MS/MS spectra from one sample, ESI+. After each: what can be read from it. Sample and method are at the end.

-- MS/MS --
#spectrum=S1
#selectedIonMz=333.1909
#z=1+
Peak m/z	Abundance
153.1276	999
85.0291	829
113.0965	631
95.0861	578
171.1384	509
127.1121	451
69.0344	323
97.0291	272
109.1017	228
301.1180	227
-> The ion is C16H29O7+. (p = 1.00). Energy setting: 27.5.
Peaks:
  69.0344: C4H5O+
  85.0291: C4H5O2+
  95.0861: C7H11+
  97.0291: C5H5O2+
  109.1017: C8H13+
  113.0965: C7H13O+
  127.1121: C8H15O+
  153.1276: C10H17O+
  171.1384: C10H19O2+

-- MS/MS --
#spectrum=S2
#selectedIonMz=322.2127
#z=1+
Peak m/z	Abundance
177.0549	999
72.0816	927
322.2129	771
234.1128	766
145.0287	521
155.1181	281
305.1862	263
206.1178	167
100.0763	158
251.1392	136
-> Ion C17H28N3O3+, likely [M+H]+ of C17H27N3O3; structure open. (p = 0.97). Energy setting: 27.5.
Peaks:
  72.0816: C4H10N+
  100.0763: C5H10NO+
  145.0287: C9H5O2+
  155.1181: C8H15N2O+
  177.0549: C10H9O3+
  206.1178: C12H16NO2+
  234.1128: C13H16NO3+ (loss of C4H12N2)
  251.1392: C13H19N2O3+ (loss of C4H9N)
  305.1862: C17H25N2O3+ (loss of NH3)
  322.2129: C17H28N3O3+ (precursor)
Ranked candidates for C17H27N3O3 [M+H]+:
  COc1cc(C=CC(=O)NCCCNCCCCN)ccc1O (in silico) (18%)
  COc1cc(C=CC(=O)NCCCCNCCCN)ccc1O (16%)
  none of these (66%)

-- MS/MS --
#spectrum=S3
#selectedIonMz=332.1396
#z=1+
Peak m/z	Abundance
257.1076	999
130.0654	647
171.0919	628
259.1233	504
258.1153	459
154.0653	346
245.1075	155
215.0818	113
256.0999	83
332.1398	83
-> C20H18N3O2+ fits the precursor and fragments; [M+H]+ of C20H17N3O2. Structure not assigned. Energy setting: 27.5.
Peaks:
  130.0654: C9H8N+
  154.0653: C11H8N+
  171.0919: C11H11N2+
  215.0818: C12H11N2O2+
  245.1075: C17H13N2+ (loss of C3H5NO2)
  257.1076: C18H13N2+ (loss of C2H5NO2)
  258.1153: C18H14N2+•
  259.1233: C18H15N2+ (loss of C2H3NO2)
  332.1398: C20H18N3O2+ (precursor)

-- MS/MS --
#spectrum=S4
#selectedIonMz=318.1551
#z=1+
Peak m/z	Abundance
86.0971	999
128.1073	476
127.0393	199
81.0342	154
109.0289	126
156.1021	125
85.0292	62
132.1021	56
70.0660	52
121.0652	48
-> The ion is C14H24NO7+. (p = 1.00). Energy setting: 27.5.
Peaks:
  70.0660: C4H8N+
  81.0342: C5H5O+
  85.0292: C4H5O2+
  86.0971: C5H12N+
  109.0289: C6H5O2+
  121.0652: C8H9O+
  127.0393: C6H7O3+
  128.1073: C7H14NO+
  132.1021: C6H14NO2+
  156.1021: C8H14NO2+

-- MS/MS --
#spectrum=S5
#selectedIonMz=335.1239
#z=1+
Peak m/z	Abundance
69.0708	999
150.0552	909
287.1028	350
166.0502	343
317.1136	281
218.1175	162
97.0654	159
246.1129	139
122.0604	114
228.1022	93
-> The ion is C16H19N2O6+. (p = 0.95). Energy setting: 27.5.
Peaks:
  69.0708: C5H9+
  97.0654: C6H9O+
  122.0604: C7H8NO+
  150.0552: C8H8NO2+
  166.0502: C8H8NO3+
  218.1175: C13H16NO2+
  228.1022: C14H14NO2+
  246.1129: C14H16NO3+ (loss of C2H3NO3)
  287.1028: C15H15N2O4+ (loss of CH4O2)
  317.1136: C16H17N2O5+ (loss of H2O)

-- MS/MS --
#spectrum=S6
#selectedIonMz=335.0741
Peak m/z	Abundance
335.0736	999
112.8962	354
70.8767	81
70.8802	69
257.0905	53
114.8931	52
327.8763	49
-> Unassigned. Energy setting: 27.5.

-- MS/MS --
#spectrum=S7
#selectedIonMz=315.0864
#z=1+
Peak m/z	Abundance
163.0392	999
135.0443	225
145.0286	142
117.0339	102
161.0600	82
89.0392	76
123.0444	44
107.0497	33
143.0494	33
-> Ion C17H15O6+, likely [M+H]+ of C17H14O6; structure open. (p = 0.81). Energy setting: 27.5.
Peaks:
  89.0392: C7H5+
  117.0339: C8H5O+
  123.0444: C7H7O2+
  135.0443: C8H7O2+
  145.0286: C9H5O2+
  161.0600: C10H9O2+
  163.0392: C9H7O3+
Ranked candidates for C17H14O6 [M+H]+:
  3,4-Dihydroxycinnamoyl-(Z)-2-(3,4-dihydroxyphenyl)ethenol, O=C(C=Cc1ccc(O)c(O)c1)OC=Cc1ccc(O)c(O)c1 (27%)
  O=C(C=Cc1ccc(O)c(O)c1)Cc1ccc(O)cc1C(=O)O (6%)
  O=C(C=Cc1ccc(O)c(O)c1)OC=Cc1cc(O)cc(O)c1 (4%)
  none of these (63%)

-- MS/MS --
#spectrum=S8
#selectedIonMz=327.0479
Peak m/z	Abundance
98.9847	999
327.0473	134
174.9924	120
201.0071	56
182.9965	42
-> Unknown. Energy setting: 27.5.

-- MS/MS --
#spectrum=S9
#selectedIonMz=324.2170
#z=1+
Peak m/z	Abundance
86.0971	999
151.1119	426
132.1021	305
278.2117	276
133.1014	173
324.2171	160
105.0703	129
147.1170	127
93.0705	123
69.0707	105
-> Putatively JA-L-Ile (C18H29NO4, [M+H]+): CCC=CCC1C(=O)CCC1CC(=O)NC(C(=O)O)C(C)CC Stereochemistry is not determined. Energy setting: 27.5.
Peaks:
  69.0707: C5H9+
  86.0971: C5H12N+
  93.0705: C7H9+
  105.0703: C8H9+
  132.1021: C6H14NO2+
  133.1014: C10H13+
  147.1170: C11H15+
  151.1119: C10H15O+
  278.2117: C17H28NO2+ (loss of CH2O2)
  324.2171: C18H30NO4+ (precursor)

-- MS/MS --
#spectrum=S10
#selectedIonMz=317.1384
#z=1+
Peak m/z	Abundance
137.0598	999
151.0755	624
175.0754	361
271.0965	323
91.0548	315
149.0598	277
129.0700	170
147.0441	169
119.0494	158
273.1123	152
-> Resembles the [M+H-H2O]+ spectrum of a known compound (CC(=O)OC1CCC(C)C2(C)C(OC(C)=O)c3c(C)coc3C(=O)C12, m/z 331.1540); the precursor differs by -CH2. Ion formula C18H21O5+. The link is tentative. Energy setting: 27.5.
Peaks:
  91.0548: C7H7+
  119.0494: C8H7O+
  129.0700: C10H9+
  137.0598: C8H9O2+
  147.0441: C9H7O2+
  149.0598: C9H9O2+
  151.0755: C9H11O2+
  175.0754: C11H11O2+
  271.0965: C16H15O4+ (loss of C2H6O)
  273.1123: C16H17O4+ (loss of C2H4O)

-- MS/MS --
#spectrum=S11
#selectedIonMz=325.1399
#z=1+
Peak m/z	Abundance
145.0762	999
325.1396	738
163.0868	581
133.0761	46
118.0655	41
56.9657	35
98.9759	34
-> Ion C15H21N2O6+, likely [M+H]+ of C15H20N2O6; structure open. Likely class: Organooxygen compounds. (p = 0.99). Energy setting: 27.5.
Peaks:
  118.0655: C8H8N+
  133.0761: C8H9N2+
  145.0762: C9H9N2+
  163.0868: C9H11N2O+
  325.1396: C15H21N2O6+ (precursor)
Ranked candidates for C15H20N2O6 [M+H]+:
  Cc1ccc2nc(COC3OC(CO)C(O)C(O)C3O)[nH]c2c1 (in silico) (14%)
  none of these (86%)

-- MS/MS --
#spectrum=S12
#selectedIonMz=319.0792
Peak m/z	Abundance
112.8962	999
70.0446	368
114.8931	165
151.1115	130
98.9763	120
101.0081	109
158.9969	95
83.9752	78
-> No confident match or formula. Energy setting: 27.5.

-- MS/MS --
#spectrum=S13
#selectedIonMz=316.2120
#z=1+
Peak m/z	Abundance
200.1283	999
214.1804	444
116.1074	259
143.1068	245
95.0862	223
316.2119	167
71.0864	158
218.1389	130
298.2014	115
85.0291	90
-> Ion C16H30NO5+, likely [M+H]+ of C16H29NO5; structure open. (p = 0.82). Energy setting: 27.5.
Peaks:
  71.0864: C5H11+
  85.0291: C4H5O2+
  95.0862: C7H11+
  116.1074: C6H14NO+
  143.1068: C8H15O2+
  200.1283: C10H18NO3+
  214.1804: C12H24NO2+
  218.1389: C10H20NO4+ (loss of C6H10O)
  298.2014: C16H28NO4+ (loss of H2O)
  316.2119: C16H30NO5+ (precursor)

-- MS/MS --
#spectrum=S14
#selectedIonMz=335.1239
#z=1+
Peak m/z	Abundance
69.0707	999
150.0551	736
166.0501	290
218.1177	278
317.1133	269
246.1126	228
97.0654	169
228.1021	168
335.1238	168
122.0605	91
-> The ion is C16H19N2O6+. (p = 0.95). Energy setting: 27.5.
Peaks:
  69.0707: C5H9+
  97.0654: C6H9O+
  122.0605: C7H8NO+
  150.0551: C8H8NO2+
  166.0501: C8H8NO3+
  218.1177: C13H16NO2+
  228.1021: C14H14NO2+
  246.1126: C14H16NO3+ (loss of C2H3NO3)
  317.1133: C16H17N2O5+ (loss of H2O)
  335.1238: C16H19N2O6+ (precursor)

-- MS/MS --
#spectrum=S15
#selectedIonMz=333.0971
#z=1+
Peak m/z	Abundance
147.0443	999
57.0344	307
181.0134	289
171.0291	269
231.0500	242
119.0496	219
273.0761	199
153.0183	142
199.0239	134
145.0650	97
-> Ion C17H17O7+, likely [M+H]+ of C17H16O7; structure open. (p = 0.91). Energy setting: 27.5.
Peaks:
  57.0344: C3H5O+
  119.0496: C8H7O+
  145.0650: C10H9O+
  147.0443: C9H7O2+
  153.0183: C7H5O4+
  171.0291: C7H7O5+
  181.0134: C8H5O5+
  199.0239: C8H7O6+
  231.0500: C9H11O7+
  273.0761: C15H13O5+ (loss of C2H4O2)

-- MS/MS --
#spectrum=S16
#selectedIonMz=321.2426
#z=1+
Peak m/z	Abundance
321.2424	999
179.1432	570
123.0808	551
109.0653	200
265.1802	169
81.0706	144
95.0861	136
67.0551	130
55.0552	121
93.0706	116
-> The ion is C20H33O3+. (p = 1.00). Energy setting: 27.5.
Peaks:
  55.0552: C4H7+
  67.0551: C5H7+
  81.0706: C6H9+
  93.0706: C7H9+
  95.0861: C7H11+
  109.0653: C7H9O+
  123.0808: C8H11O+
  179.1432: C12H19O+
  265.1802: C16H25O3+ (loss of C4H8)
  321.2424: C20H33O3+ (precursor)

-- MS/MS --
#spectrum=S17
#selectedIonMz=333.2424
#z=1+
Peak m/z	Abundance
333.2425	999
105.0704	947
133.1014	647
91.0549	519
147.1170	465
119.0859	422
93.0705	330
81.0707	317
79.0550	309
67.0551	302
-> The ion is C21H33O3+. (p = 0.99). Energy setting: 27.5.
Peaks:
  67.0551: C5H7+
  79.0550: C6H7+
  81.0707: C6H9+
  91.0549: C7H7+
  93.0705: C7H9+
  105.0704: C8H9+
  119.0859: C9H11+
  133.1014: C10H13+
  147.1170: C11H15+
  333.2425: C21H33O3+ (precursor)

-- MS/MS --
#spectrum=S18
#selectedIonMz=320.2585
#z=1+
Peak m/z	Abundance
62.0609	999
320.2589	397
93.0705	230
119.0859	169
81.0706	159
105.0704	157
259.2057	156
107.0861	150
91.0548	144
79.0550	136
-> Level 3: NAE 18:4 | C20H33NO2 | [M+H]+. Energy setting: 27.5.
Peaks:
  62.0609: C2H8NO+
  79.0550: C6H7+
  81.0706: C6H9+
  91.0548: C7H7+
  93.0705: C7H9+
  105.0704: C8H9+
  107.0861: C8H11+
  119.0859: C9H11+
  259.2057: C18H27O+ (loss of C2H7NO)
  320.2589: C20H34NO2+ (precursor)

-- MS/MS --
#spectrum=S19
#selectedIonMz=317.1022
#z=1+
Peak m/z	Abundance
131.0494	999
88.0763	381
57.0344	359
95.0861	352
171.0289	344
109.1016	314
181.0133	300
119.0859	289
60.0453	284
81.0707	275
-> Ion C17H17O6+, likely [M+H]+ of C17H16O6; structure open. (p = 0.91). Energy setting: 27.5.
Peaks:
  57.0344: C3H5O+
  81.0707: C6H9+
  95.0861: C7H11+
  119.0859: C9H11+
  131.0494: C9H7O+
  171.0289: C7H7O5+
  181.0133: C8H5O5+
Ranked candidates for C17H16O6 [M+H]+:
  COC(=O)C1(O)C(OC)=CC(=O)C1=C(O)C=Cc1ccccc1 (in silico) (11%)
  COc1c(O)c2c(c(O)c1OC)C(=O)CC(c1ccccc1)O2 (8%)
  COC1=C(OC)C(=O)C(O)C(=C(O)C=Cc2ccccc2)C1=O (in silico) (4%)
  none of these (77%)

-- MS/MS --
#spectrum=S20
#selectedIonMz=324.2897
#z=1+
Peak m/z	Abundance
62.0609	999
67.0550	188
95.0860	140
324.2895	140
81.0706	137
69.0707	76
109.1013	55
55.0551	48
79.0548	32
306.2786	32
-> [M+H]+ of NAE 18:2, C20H37NO2. (p = 0.99). Energy setting: 27.5.
Peaks:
  55.0551: C4H7+
  62.0609: C2H8NO+
  67.0550: C5H7+
  69.0707: C5H9+
  81.0706: C6H9+
  95.0860: C7H11+
  109.1013: C8H13+
  324.2895: C20H38NO2+ (precursor)

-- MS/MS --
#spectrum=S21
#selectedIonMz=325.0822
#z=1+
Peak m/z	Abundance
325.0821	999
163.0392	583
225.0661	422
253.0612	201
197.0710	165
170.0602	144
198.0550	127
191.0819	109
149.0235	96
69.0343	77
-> The ion is C17H13N2O5+. (p = 0.98). Energy setting: 27.5.
Peaks:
  69.0343: C4H5O+
  149.0235: C8H5O3+
  163.0392: C9H7O3+
  170.0602: C11H8NO+
  197.0710: C12H9N2O+
  198.0550: C12H8NO2+
  225.0661: C13H9N2O2+
  253.0612: C14H9N2O3+ (loss of C3H4O2)
  325.0821: C17H13N2O5+ (precursor)

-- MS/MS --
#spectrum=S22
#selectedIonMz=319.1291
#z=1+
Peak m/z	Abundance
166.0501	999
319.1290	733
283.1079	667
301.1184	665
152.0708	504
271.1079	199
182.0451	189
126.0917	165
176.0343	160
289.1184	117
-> Ion C16H19N2O5+, likely [M+H]+ of C16H18N2O5; structure open. (p = 0.80). Energy setting: 27.5.
Peaks:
  126.0917: C7H12NO+
  152.0708: C8H10NO2+
  166.0501: C8H8NO3+
  176.0343: C9H6NO3+
  182.0451: C8H8NO4+
  271.1079: C15H15N2O3+ (loss of CH4O2)
  283.1079: C16H15N2O3+ (loss of 2 H2O)
  289.1184: C15H17N2O4+ (loss of CH2O)
  301.1184: C16H17N2O4+ (loss of H2O)
  319.1290: C16H19N2O5+ (precursor)

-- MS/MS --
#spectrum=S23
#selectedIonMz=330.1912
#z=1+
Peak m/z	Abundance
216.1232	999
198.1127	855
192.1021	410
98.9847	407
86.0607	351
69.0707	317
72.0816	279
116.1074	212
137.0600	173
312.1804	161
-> Ion C16H28NO6+, likely [M+H]+ of C16H27NO6; structure open. (p = 0.74). Energy setting: 27.5.
Peaks:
  69.0707: C5H9+
  72.0816: C4H10N+
  86.0607: C4H8NO+
  116.1074: C6H14NO+
  137.0600: C8H9O2+
  198.1127: C10H16NO3+
  216.1232: C10H18NO4+
  312.1804: C16H26NO5+ (loss of H2O)

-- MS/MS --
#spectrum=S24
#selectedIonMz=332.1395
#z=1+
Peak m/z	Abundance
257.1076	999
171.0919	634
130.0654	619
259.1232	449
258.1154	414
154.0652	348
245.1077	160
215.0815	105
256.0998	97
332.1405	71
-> Ion C20H18N3O2+; neutral C20H17N3O2, RDBE 14; structure open. Energy setting: 27.5.
Peaks:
  130.0654: C9H8N+
  154.0652: C11H8N+
  171.0919: C11H11N2+
  215.0815: C12H11N2O2+
  245.1077: C17H13N2+ (loss of C3H5NO2)
  257.1076: C18H13N2+ (loss of C2H5NO2)
  258.1154: C18H14N2+•
  259.1232: C18H15N2+ (loss of C2H3NO2)
  332.1405: C20H18N3O2+ (precursor)

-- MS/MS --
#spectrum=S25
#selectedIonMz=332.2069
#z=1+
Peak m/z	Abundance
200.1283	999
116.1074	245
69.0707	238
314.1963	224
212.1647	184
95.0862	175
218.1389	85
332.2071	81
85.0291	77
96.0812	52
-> Ion C16H30NO6+, likely [M+H]+ of C16H29NO6; structure open. Likely class: Fatty Acyls. (p = 0.95). Energy setting: 27.5.
Peaks:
  69.0707: C5H9+
  85.0291: C4H5O2+
  95.0862: C7H11+
  96.0812: C6H10N+
  116.1074: C6H14NO+
  200.1283: C10H18NO3+
  212.1647: C12H22NO2+
  218.1389: C10H20NO4+
  314.1963: C16H28NO5+ (loss of H2O)
  332.2071: C16H30NO6+ (precursor)

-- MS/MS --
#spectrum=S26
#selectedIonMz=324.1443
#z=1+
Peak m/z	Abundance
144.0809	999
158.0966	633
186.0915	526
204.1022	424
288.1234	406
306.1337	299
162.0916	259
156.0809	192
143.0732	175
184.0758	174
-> Ion C16H22NO6+, likely [M+H]+ of C16H21NO6; structure open. (p = 0.98). Energy setting: 27.5.
Peaks:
  143.0732: C10H9N+•
  144.0809: C10H10N+
  156.0809: C11H10N+
  158.0966: C11H12N+
  162.0916: C10H12NO+
  186.0915: C12H12NO+
  204.1022: C12H14NO2+
  288.1234: C16H18NO4+ (loss of 2 H2O)
  306.1337: C16H20NO5+ (loss of H2O)
Ranked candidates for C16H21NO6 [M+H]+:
  OCCc1cn(C2OC(CO)C(O)C(O)C2O)c2ccccc12 (in silico) (12%)
  none of these (88%)

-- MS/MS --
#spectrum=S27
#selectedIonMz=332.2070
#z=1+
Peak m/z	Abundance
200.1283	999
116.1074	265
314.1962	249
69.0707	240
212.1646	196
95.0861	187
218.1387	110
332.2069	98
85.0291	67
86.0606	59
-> Ion C16H30NO6+, likely [M+H]+ of C16H29NO6; structure open. Likely class: Fatty Acyls. (p = 0.95). Energy setting: 27.5.
Peaks:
  69.0707: C5H9+
  85.0291: C4H5O2+
  86.0606: C4H8NO+
  95.0861: C7H11+
  116.1074: C6H14NO+
  200.1283: C10H18NO3+
  212.1646: C12H22NO2+
  218.1387: C10H20NO4+
  314.1962: C16H28NO5+ (loss of H2O)
  332.2069: C16H30NO6+ (precursor)

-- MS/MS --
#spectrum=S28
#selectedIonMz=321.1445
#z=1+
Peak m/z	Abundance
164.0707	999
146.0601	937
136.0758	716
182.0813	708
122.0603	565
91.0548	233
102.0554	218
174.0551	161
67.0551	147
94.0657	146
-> The ion is C16H21N2O5+. (p = 0.98). Energy setting: 27.5.
Peaks:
  67.0551: C5H7+
  91.0548: C7H7+
  94.0657: C6H8N+
  102.0554: C4H8NO2+
  122.0603: C7H8NO+
  136.0758: C8H10NO+
  146.0601: C9H8NO+
  164.0707: C9H10NO2+
  174.0551: C10H8NO2+
  182.0813: C9H12NO3+

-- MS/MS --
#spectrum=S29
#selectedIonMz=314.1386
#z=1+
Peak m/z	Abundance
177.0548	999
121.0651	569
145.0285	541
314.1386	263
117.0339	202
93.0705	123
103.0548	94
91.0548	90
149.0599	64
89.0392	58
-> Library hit: feruloyltyramine; C18H19NO4; [M+H]+; C(=Cc1ccc(O)c(OC)c1)C(=O)NCCc1ccc(O)cc1. Energy setting: 27.5.
Peaks:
  89.0392: C7H5+
  91.0548: C7H7+ benzyl/tropylium
  93.0705: C7H9+
  103.0548: C8H7+
  117.0339: C8H5O+
  121.0651: C8H9O+ (piece *CCc1ccc(O)cc1)
  145.0285: C9H5O2+
  149.0599: C9H9O2+ (piece *C=Cc1ccc(O)c(OC)c1)
  177.0548: C10H9O3+ feruloyl acylium
  314.1386: C18H20NO4+ (precursor)

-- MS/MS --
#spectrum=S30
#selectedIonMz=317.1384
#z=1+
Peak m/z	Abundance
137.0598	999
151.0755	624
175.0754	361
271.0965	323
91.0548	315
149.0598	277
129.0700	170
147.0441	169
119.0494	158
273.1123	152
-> Level 3: related to the [M+H-H2O]+ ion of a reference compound, CC(=O)OC1CCC(C)C2(C)C(OC(C)=O)c3c(C)coc3C(=O)C12, with -CH2 (-14.0157 Da). Ion formula C18H21O5+. The formula is firmer than the structure. Energy setting: 27.5.
Peaks:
  91.0548: C7H7+
  119.0494: C8H7O+
  129.0700: C10H9+
  137.0598: C8H9O2+
  147.0441: C9H7O2+
  149.0598: C9H9O2+
  151.0755: C9H11O2+
  175.0754: C11H11O2+
  271.0965: C16H15O4+ (loss of C2H6O)
  273.1123: C16H17O4+ (loss of C2H4O)

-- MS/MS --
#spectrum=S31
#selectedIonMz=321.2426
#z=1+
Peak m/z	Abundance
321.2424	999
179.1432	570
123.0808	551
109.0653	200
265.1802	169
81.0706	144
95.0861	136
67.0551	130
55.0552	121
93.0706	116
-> The ion is C20H33O3+. (p = 1.00). Energy setting: 27.5.
Peaks:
  55.0552: C4H7+
  67.0551: C5H7+
  81.0706: C6H9+
  93.0706: C7H9+
  95.0861: C7H11+
  109.0653: C7H9O+
  123.0808: C8H11O+
  179.1432: C12H19O+
  265.1802: C16H25O3+ (loss of C4H8)
  321.2424: C20H33O3+ (precursor)

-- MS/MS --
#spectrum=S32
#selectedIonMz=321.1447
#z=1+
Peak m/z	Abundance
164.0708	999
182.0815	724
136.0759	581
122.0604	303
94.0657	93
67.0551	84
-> The ion is C16H21N2O5+. (p = 0.98). Energy setting: 27.5.
Peaks:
  67.0551: C5H7+
  94.0657: C6H8N+
  122.0604: C7H8NO+
  136.0759: C8H10NO+
  164.0708: C9H10NO2+
  182.0815: C9H12NO3+

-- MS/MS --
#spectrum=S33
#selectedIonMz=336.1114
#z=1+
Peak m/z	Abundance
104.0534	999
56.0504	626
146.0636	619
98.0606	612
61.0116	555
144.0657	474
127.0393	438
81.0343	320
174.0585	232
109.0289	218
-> The ion is C13H22NO7S+. Likely class: Carboxylic acids and derivatives. (p = 0.91). Energy setting: 27.5.
Peaks:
  56.0504: C3H6N+
  61.0116: C2H5S+
  81.0343: C5H5O+
  98.0606: C5H8NO+
  104.0534: C4H10NS+
  109.0289: C6H5O2+
  127.0393: C6H7O3+
  144.0657: C6H10NO3+
  146.0636: C6H12NOS+
  174.0585: C7H12NO2S+

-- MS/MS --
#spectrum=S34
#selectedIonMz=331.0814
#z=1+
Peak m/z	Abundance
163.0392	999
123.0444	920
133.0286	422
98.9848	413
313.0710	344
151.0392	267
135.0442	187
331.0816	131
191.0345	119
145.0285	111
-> The ion is C17H15O7+. (p = 1.00). Energy setting: 27.5.
Peaks:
  123.0444: C7H7O2+
  133.0286: C8H5O2+
  135.0442: C8H7O2+
  145.0285: C9H5O2+
  151.0392: C8H7O3+
  163.0392: C9H7O3+
  191.0345: C10H7O4+
  313.0710: C17H13O6+ (loss of H2O)
  331.0816: C17H15O7+ (precursor)

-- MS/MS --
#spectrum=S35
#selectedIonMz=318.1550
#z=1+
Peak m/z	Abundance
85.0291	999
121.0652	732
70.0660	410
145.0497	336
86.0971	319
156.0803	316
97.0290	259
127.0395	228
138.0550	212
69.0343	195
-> The ion is C14H24NO7+. Likely class: Organooxygen compounds. (p = 1.00). Energy setting: 27.5.
Peaks:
  69.0343: C4H5O+
  85.0291: C4H5O2+
  97.0290: C5H5O2+
  121.0652: C8H9O+
  127.0395: C6H7O3+
  145.0497: C6H9O4+
  156.0803: C11H10N+

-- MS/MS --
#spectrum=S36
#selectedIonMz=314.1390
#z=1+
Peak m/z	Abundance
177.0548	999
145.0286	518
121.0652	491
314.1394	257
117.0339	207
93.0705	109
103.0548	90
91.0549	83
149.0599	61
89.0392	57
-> [M+H]+, C18H19NO4, COc1cc(C=CC(=O)NCCc2ccc(O)cc2)ccc1O, feruloyltyramine [level 2]. Energy setting: 27.5.
Peaks:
  89.0392: C7H5+
  91.0549: C7H7+ benzyl/tropylium
  93.0705: C7H9+
  103.0548: C8H7+
  117.0339: C8H5O+
  121.0652: C8H9O+ (piece *CCc1ccc(O)cc1)
  145.0286: C9H5O2+
  149.0599: C9H9O2+ (piece *C=Cc1ccc(O)c(OC)c1)
  177.0548: C10H9O3+ feruloyl acylium
  314.1394: C18H20NO4+ (precursor)

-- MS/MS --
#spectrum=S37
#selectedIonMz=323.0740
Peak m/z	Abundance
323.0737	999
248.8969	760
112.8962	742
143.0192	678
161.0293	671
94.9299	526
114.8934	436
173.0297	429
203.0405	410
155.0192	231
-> Not annotated. Energy setting: 27.5.

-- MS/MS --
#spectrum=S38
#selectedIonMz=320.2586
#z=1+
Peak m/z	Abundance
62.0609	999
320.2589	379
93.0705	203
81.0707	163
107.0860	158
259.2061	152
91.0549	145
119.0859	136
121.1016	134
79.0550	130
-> Fragments are those of a N-acylethanolamine. Mass fits NAE 18:4, C20H33NO2, as [M+H]+. Energy setting: 27.5.
Peaks:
  62.0609: C2H8NO+
  79.0550: C6H7+
  81.0707: C6H9+
  91.0549: C7H7+
  93.0705: C7H9+
  107.0860: C8H11+
  119.0859: C9H11+
  121.1016: C9H13+
  259.2061: C18H27O+ (loss of C2H7NO)
  320.2589: C20H34NO2+ (precursor)

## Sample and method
Organism listed for the study: Perilla frutescens
Acquired on: Q Exactive
Study: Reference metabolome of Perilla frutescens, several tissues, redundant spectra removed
